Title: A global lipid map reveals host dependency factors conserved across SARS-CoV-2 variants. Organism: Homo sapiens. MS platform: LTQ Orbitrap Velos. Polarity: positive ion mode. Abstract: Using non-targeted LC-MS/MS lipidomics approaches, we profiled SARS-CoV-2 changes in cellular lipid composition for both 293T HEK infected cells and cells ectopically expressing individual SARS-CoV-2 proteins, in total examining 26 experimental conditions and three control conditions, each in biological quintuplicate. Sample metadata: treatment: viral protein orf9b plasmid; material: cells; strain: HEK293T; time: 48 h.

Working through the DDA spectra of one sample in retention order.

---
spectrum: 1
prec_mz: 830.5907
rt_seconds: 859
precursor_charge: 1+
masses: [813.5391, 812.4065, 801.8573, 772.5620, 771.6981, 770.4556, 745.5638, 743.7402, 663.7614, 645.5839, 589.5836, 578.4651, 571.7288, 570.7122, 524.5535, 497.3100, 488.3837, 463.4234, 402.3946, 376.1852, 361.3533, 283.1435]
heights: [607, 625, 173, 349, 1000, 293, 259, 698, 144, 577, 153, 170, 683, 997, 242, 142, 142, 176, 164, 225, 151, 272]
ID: Fragments are those of a phosphatidylserine. Mass fits PS 39:2, C45H84NO10P, as [M+H]+. Sum composition; the individual chains are not resolved.
Fragment ions: 402.3946 C24H52NO3+; 645.5839 C42H77O4+; 772.5620 C43H81O9P+•

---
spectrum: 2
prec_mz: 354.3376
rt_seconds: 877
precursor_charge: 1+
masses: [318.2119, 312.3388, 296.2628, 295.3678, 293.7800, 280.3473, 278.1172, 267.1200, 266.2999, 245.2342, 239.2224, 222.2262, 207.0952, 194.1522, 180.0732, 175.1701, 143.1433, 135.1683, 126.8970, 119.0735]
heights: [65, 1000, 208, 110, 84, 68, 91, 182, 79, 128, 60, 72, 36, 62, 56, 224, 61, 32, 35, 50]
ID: Composition C22H44NO2+; not identified further. Confidence 0.93.
Fragment ions: 143.1433 C9H19O+; 175.1701 C10H23O2+

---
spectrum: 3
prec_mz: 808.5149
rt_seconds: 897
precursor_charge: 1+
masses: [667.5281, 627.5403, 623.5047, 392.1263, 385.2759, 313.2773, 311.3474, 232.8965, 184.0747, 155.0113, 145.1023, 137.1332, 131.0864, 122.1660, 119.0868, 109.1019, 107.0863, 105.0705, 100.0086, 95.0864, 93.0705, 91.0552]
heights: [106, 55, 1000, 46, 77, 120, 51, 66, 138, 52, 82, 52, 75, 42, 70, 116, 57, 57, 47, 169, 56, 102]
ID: Level 3: PS 38:6 | C44H74NO10P | [M+H]+.
Fragment ions: 91.0552 C7H7+; 93.0705 C7H9+; 95.0864 C7H11+; 105.0705 C8H9+; 107.0863 C8H11+; 109.1019 C8H13+; 119.0868 C9H11+; 131.0864 C10H11+; 137.1332 C10H17+; 145.1023 C11H13+; 155.0113 C3H8O5P+; 313.2773 C22H35N+•; 385.2759 C25H37O3+; 392.1263 C19H23NO6P+

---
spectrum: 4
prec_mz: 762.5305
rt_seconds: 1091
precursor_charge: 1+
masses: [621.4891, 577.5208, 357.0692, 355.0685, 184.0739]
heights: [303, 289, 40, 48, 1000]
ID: Likely formula C40H76NO10P ([M+H]+, ion C40H77NO10P+). Class: Glycerophospholipids. Confidence 0.97.
Fragment ions: 184.0739 C5H15NO4P+; 577.5208 C37H69O4+; 621.4891 C34H70O7P+

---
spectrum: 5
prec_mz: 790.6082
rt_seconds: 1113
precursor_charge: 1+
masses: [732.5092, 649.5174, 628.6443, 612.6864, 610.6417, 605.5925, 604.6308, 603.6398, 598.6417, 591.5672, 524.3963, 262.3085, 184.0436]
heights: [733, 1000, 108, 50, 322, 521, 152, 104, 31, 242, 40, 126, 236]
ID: Unassigned.

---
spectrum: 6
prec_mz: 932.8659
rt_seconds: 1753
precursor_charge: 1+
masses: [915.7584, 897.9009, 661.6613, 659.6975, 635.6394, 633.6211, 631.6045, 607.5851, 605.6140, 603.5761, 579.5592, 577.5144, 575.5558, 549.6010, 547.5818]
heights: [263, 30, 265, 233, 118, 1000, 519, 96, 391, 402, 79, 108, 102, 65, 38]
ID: Composition C59H114NO6+; not identified further. Class: Glycerolipids. Confidence 1.00.
Fragment ions: 631.6045 C42H79O3+; 633.6211 C42H81O3+
